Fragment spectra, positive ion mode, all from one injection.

add_spectrum(title="S1", selectedIonMz=256.0206, z="1+", x=[92.050, 101.017, 108.045, 156.011, 256.021], i=[15, 6, 26, 100, 46], assignment=["C6H6N+ from *c1ccc(N)cc1", "C3H5N2S+", "C6H6NO+", "C6H6NO2S+ from *S(=O)(=O)c1ccc(N)cc1", "C9H10N3O2S2+ precursor"])
Result: Level 2: Sulfathiazole | C9H9N3O2S2 | [M+H]+ | Nc1ccc(S(=O)(=O)Nc2nccs2)cc1. Belongs to Benzenoids / Benzene and substituted derivatives. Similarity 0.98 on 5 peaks. RT = 190 s

add_spectrum(title="S2", selectedIonMz=156.0111, z="1+", x=[65.039, 68.050, 92.050, 108.045, 110.060, 156.011], i=[14, 20, 57, 100, 28, 16], assignment=["C5H5+ (CHNO2S lost)", "C4H6N+ (C2O2S lost)", "C6H6N+ (O2S lost)", "C6H6NO+ (OS lost)", "", "C6H6NO2S+ precursor"])
Result: Ion formula C6H6NO2S+; adduct and structure open. Class: Benzene and substituted derivatives. (p = 1.00). RT = 191 s

add_spectrum(title="S3", selectedIonMz=180.0654, z="1+", x=[56.966, 97.992, 105.034, 116.002], i=[26, 13, 100, 14], assignment=["", "", "C7H5O+ (C2H5NO2 lost)", ""])
Result: Ion formula C9H10NO3+; adduct and structure open. Class: Benzene and substituted derivatives. (p = 1.00). RT = 222 s

add_spectrum(title="S4", selectedIonMz=392.0368, z="1+", x=[100.009, 101.017, 157.052, 172.076, 176.071, 182.060, 185.047, 199.063, 200.070, 204.066, 213.042, 214.050, 216.065, 228.066, 229.073, 230.082, 232.060, 244.061, 260.055, 292.027, 328.075, 392.037], i=[4, 22, 6, 7, 6, 7, 4, 16, 9, 7, 5, 12, 4, 39, 23, 4, 4, 86, 32, 70, 7, 100], assignment=["", "C3H5N2S+", "", "C11H10NO+", "C10H10NO2+", "", "", "", "", "C11H10NO3+", "", "", "C12H10NO3+", "C13H10NO3+", "C13H11NO3+•", "C13H12NO3+", "C12H10NO4+", "C13H10NO4+", "C13H10NO5+", "C13H10NO5S+", "C16H14N3O3S+ (O2S lost)", "C16H14N3O5S2+ precursor"])
Result: Likely formula C16H13N3O5S2 ([M+H]+, ion C16H14N3O5S2+). Class: Benzene and substituted derivatives. (p = 0.94). RT = 310 s

add_spectrum(title="S5", selectedIonMz=497.0370, z="1+", x=[68.050, 92.050, 100.009, 101.017, 108.045, 156.011, 181.990, 190.043, 199.017, 219.176, 219.189, 282.000, 299.027, 301.689, 325.006, 377.736], i=[8, 8, 9, 4, 39, 100, 4, 6, 7, 13, 15, 27, 7, 6, 5, 4], assignment=["C4H6N+", "C6H6N+", "", "C3H5N2S+", "C6H6NO+", "C6H6NO2S+", "C7H4NO3S+", "C9H8N3S+", "C7H7N2O3S+", "", "", "", "C10H11N4O3S2+", "", "", ""])
Result: Likely formula C17H16N6O6S3 ([M+H]+, ion C17H17N6O6S3+). Class: Benzene and substituted derivatives. (p = 0.96). RT = 345 s

add_spectrum(title="S6", selectedIonMz=256.0209, z="1+", x=[92.050, 101.017, 108.045, 156.011, 217.129, 217.142, 256.021], i=[4, 6, 19, 100, 6, 16, 47], assignment=["C6H6N+", "C3H5N2S+", "C6H6NO+", "C6H6NO2S+", "", "", "C9H10N3O2S2+ precursor"])
Result: [M+H]+ of C9H9N3O2S2: Sulfathiazole, Nc1ccc(S(=O)(=O)Nc2nccs2)cc1, or an isomer much like it. Class: Benzene and substituted derivatives. (p = 0.93). RT = 349 s.
Chance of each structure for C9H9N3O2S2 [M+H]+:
- Sulfathiazole, Nc1ccc(S(=O)(=O)Nc2nccs2)cc1, p=0.47
- other, p=0.53

add_spectrum(title="S7", selectedIonMz=400.1753, z="1+", x=[137.060, 187.076, 201.091, 246.113, 247.096, 264.123], i=[100, 5, 21, 68, 42, 4], assignment=["C8H9O2+", "C12H11O2+", "C13H13O2+", "C14H16NO3+", "C14H15O4+", "C14H18NO4+"])
Result: Likely formula C22H25NO6 ([M+H]+, ion C22H26NO6+). (p = 0.89). RT = 366 s

add_spectrum(title="S8", selectedIonMz=322.2011, z="1+", x=[123.117, 137.060, 140.850, 151.112, 169.122, 186.149, 187.133, 219.178, 301.698, 322.200], i=[13, 100, 4, 4, 7, 25, 15, 43, 8, 5], assignment=["C9H15+", "C8H9O2+", "", "C10H15O+", "C10H17O2+", "C10H20NO2+", "C10H19O3+", "", "", "C18H28NO4+ precursor"])
Result: Likely formula C18H27NO4 ([M+H]+, ion C18H28NO4+). Class: Phenols. (p = 0.94). RT = 397 s.
Chance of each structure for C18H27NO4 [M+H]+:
- COc1cc(CNC(=O)CCCCC=CC(C)CO)ccc1O, p=0.08
- COc1cc(CNC(=O)CCCCCCCC(C)=O)ccc1O (in silico), p=0.07
- COc1cc(CNC(=O)CCCCC2OC2C(C)C)ccc1O, p=0.05
- other, p=0.80

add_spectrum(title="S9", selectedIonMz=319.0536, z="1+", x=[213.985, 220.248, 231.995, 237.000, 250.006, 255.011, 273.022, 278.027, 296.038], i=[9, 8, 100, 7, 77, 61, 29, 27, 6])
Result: No annotation. RT = 429 s

add_spectrum(title="S10", selectedIonMz=292.1907, z="1+", x=[114.092, 123.044, 135.117, 137.060, 153.128, 156.139, 168.138, 170.154, 182.154, 292.191], i=[5, 51, 10, 100, 15, 9, 7, 26, 4, 11], assignment=["C6H12NO+", "C7H7O2+", "C10H15+", "C8H9O2+", "C10H17O+", "C9H18NO+", "C10H18NO+", "C10H20NO+", "C11H20NO+", "C17H26NO3+ precursor"])
Result: Likely formula C17H25NO3 ([M+H]+, ion C17H26NO3+). Class: Phenols. (p = 0.89). RT = 501 s.
Chance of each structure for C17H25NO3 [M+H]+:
- N-[(4-hydroxy-3-methoxyphenyl)methyl]non-6-enamide, CCC=CCCCCC(=O)NCc1ccc(O)c(OC)c1, p=0.17
- Norcapsaicin, COc1cc(CNC(=O)CCCC=CC(C)C)ccc1O, p=0.06
- N-[(3,4-dihydroxyphenyl)methyl]-8-methylnon-6-enamide, CC(C)C=CCCCCC(=O)NCc1ccc(O)c(O)c1, p=0.04
- other, p=0.73

add_spectrum(title="S11", selectedIonMz=223.0965, z="1+", x=[149.023, 177.055], i=[100, 39], assignment=["C8H5O3+ (C4H10O lost)", "C10H9O3+ (C2H6O lost)"])
Result: C12H14O4, seen as [M+H]+; assigned to Diethyl phthalate, CCOC(=O)c1ccccc1C(=O)OCC. Class: Benzene and substituted derivatives. (p = 0.94). RT = 504 s.
Chance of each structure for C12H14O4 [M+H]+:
- Diethyl phthalate, CCOC(=O)c1ccccc1C(=O)OCC, p=0.94
- other, p=0.06

add_spectrum(title="S12", selectedIonMz=587.4053, z="1+", x=[137.060, 262.064, 268.053, 294.207, 300.269, 301.694, 502.704, 512.252, 544.219, 554.775], i=[100, 8, 9, 21, 8, 32, 8, 8, 12, 10], assignment=["C8H9O2+", "", "", "C17H28NO3+", "C21H34N+", "", "", "", "", ""])
Result: Ion formula C34H55N2O6+; adduct and structure open. Class: Phenols. (p = 0.99). RT = 527 s.
Chance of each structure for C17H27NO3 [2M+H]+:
- Nonivamide, CCCCCCCCC(=O)NCc1ccc(O)c(OC)c1, p=0.30
- Nordihydrocapsaicin, COc1cc(CNC(=O)CCCCCC(C)C)ccc1O, p=0.28
- dopamine-C9:0, CCCCCCCCC(=O)NCCc1ccc(O)c(O)c1, p=0.05
- other, p=0.37

add_spectrum(title="S13", selectedIonMz=825.4265, z="1+", x=[85.029, 95.086, 109.102, 135.117, 141.018, 149.133, 159.029, 161.132, 177.039, 189.164, 201.164, 203.179, 207.174, 215.180, 219.797, 235.169, 261.185, 329.247, 397.310, 409.347, 437.341, 455.352], i=[35, 24, 13, 15, 100, 19, 32, 8, 8, 44, 13, 15, 10, 9, 13, 16, 16, 8, 11, 24, 72, 50], assignment=["C4H5O2+", "C7H11+", "C8H13+", "C10H15+", "C6H5O4+", "C11H17+", "C6H7O5+", "C12H17+", "C6H9O6+", "C14H21+", "C15H21+", "C15H23+", "C14H23O+", "C16H23+", "", "C15H23O2+", "C17H25O2+", "", "C27H41O2+", "C29H45O+", "C30H45O2+", "C30H47O3+"])
Result: Likely formula C42H64O16 ([M+H]+, ion C42H65O16+). Class: Prenol lipids. (p = 0.99). RT = 529 s

add_spectrum(title="S14", selectedIonMz=170.1539, z="1+", x=[57.071, 69.071, 71.086, 72.081, 81.070, 83.086, 86.061, 93.070, 95.086, 97.065, 100.076, 107.086, 109.102, 111.081, 111.117, 114.092, 128.107, 128.951, 135.117, 146.961, 153.127, 170.154], i=[7, 35, 5, 4, 16, 8, 9, 10, 15, 21, 23, 12, 8, 10, 19, 27, 3, 7, 50, 6, 67, 100], assignment=["C4H9+", "C5H9+", "C5H11+ (C5H9NO lost)", "C4H10N+ (C6H10O lost)", "C6H9+ (C4H11NO lost)", "C6H11+ (C4H9NO lost)", "", "C7H9+ (C3H11NO lost)", "C7H11+ (C3H9NO lost)", "C6H9O+ (C4H11N lost)", "C5H10NO+ (C5H10 lost)", "C8H11+ (C2H9NO lost)", "C8H13+ (C2H7NO lost)", "C7H11O+ (C3H9N lost)", "C8H15+ (C2H5NO lost)", "C6H12NO+ (C4H8 lost)", "", "", "C10H15+ (H2O + NH3 lost)", "", "C10H17O+ (NH3 lost)", "C10H20NO+ precursor"])
Result: Level 3: related to the [M+H-H2O]+ ion of 10-Hydroxydecanoic acid, O=C(O)CCCCCCCCCO, with +HN -O (-0.9840 Da). (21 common, 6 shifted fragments) Ion formula C10H20NO+. Most simply O replaced by NH (such as acid to amide), position undetermined. The scaffold is a hypothesis. RT = 530 s

add_spectrum(title="S15", selectedIonMz=225.1961, z="1+", x=[61.040, 83.086, 100.113, 101.950, 137.971, 143.118, 160.987, 184.003, 225.196], i=[2, 2, 25, 2, 1, 5, 3, 2, 100], assignment=["", "C6H11+", "C6H14N+", "", "", "C7H15N2O+ (C6H10 lost)", "", "", "C13H25N2O+ precursor"])
Result: [M+H]+ of C13H24N2O: Dicyclohexylurea, O=C(NC1CCCCC1)NC1CCCCC1, or an isomer much like it. Class: Organic carbonic acids and derivatives. (p = 0.94). RT = 534 s.
Chance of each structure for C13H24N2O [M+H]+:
- Dicyclohexylurea, O=C(NC1CCCCC1)NC1CCCCC1, p=0.47
- other, p=0.53

add_spectrum(title="S16", selectedIonMz=437.3416, z="1+", x=[81.070, 95.086, 109.102, 121.101, 123.117, 145.101, 149.132, 163.148, 189.164, 191.179, 201.164, 215.179, 220.752, 241.195, 255.211, 259.169, 269.226, 285.185, 299.200, 313.217, 339.232, 437.342], i=[6, 9, 10, 7, 7, 5, 5, 11, 9, 12, 7, 5, 14, 5, 9, 5, 7, 18, 6, 6, 5, 100], assignment=["C6H9+", "C7H11+", "C8H13+", "C9H13+", "C9H15+", "C11H13+", "C11H17+", "C12H19+", "C14H21+", "C14H23+", "C15H21+", "C16H23+", "", "C18H25+", "C19H27+", "C17H23O2+", "C20H29+", "C19H25O2+", "C20H27O2+", "C21H29O2+", "C23H31O2+ (C7H14 lost)", "C30H45O2+ precursor"])
Result: Ion formula C30H45O2+; adduct and structure open. Class: Prenol lipids. (p = 1.00). RT = 542 s

add_spectrum(title="S17", selectedIonMz=439.3573, z="1+", x=[81.070, 95.086, 107.086, 109.102, 121.101, 123.117, 133.101, 135.117, 137.133, 147.117, 149.133, 161.133, 177.164, 189.164, 191.179, 203.180, 205.195, 235.169, 261.185, 301.216, 301.693, 439.357], i=[18, 49, 14, 21, 23, 19, 13, 15, 21, 16, 11, 11, 21, 59, 57, 40, 10, 37, 11, 10, 48, 100], assignment=["C6H9+", "C7H11+", "C8H11+", "C8H13+", "C9H13+", "C9H15+", "C10H13+", "C10H15+", "C10H17+", "C11H15+", "C11H17+", "C12H17+", "C13H21+", "C14H21+", "C14H23+", "C15H23+", "C15H25+", "C15H23O2+", "C17H25O2+", "C20H29O2+", "", "C30H47O2+ precursor"])
Result: Ion formula C30H47O2+; adduct and structure open. Class: Prenol lipids. (p = 1.00). RT = 550 s

add_spectrum(title="S18", selectedIonMz=331.2301, z="1+", x=[67.055, 81.070, 87.027, 95.086, 109.101, 157.105, 225.130, 295.209, 301.697, 313.220, 331.230], i=[6, 11, 8, 9, 7, 5, 4, 18, 17, 100, 17], assignment=["C5H7+", "C6H9+", "C4H7S+", "C7H11+", "C8H13+", "C9H17S+", "", "C18H31OS+ (2 H2O lost)", "", "C18H33O2S+ (H2O lost)", "C18H35O3S+ precursor"])
Result: Best ion formula, uncertain: C18H35O3S+. (p = 0.81). RT = 561 s

add_spectrum(title="S19", selectedIonMz=322.2377, z="1+", x=[137.060, 198.186, 220.747, 220.760, 287.201, 322.235], i=[100, 4, 16, 6, 5, 4], assignment=["C8H9O2+", "C12H24NO+", "", "", "C19H27O2+ (H2O + NH3 lost)", "C19H32NO3+ precursor"])
Result: Ion formula C19H32NO3+; adduct and structure open. Class: Phenols. (p = 0.94). RT = 587 s

add_spectrum(title="S20", selectedIonMz=288.2321, z="1+", x=[60.019, 100.113, 118.130, 147.081, 189.128, 221.118, 231.008, 231.023, 237.302, 247.178, 288.232], i=[5, 44, 5, 53, 14, 5, 5, 5, 6, 15, 100], assignment=["", "C6H14N+", "", "C10H11O+", "C13H17O+ (C6H13N lost)", "", "", "", "", "", "C19H30NO+ precursor"])
Result: Ion formula C19H30NO+; adduct and structure open. (p = 0.98). RT = 599 s

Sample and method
Mass spectrometer: Q-Exactive HF
Preparation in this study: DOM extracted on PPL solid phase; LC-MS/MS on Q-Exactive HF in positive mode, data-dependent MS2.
Run type: pooled QC
Method: Q-Exactive HF, positive mode, MS2
Study: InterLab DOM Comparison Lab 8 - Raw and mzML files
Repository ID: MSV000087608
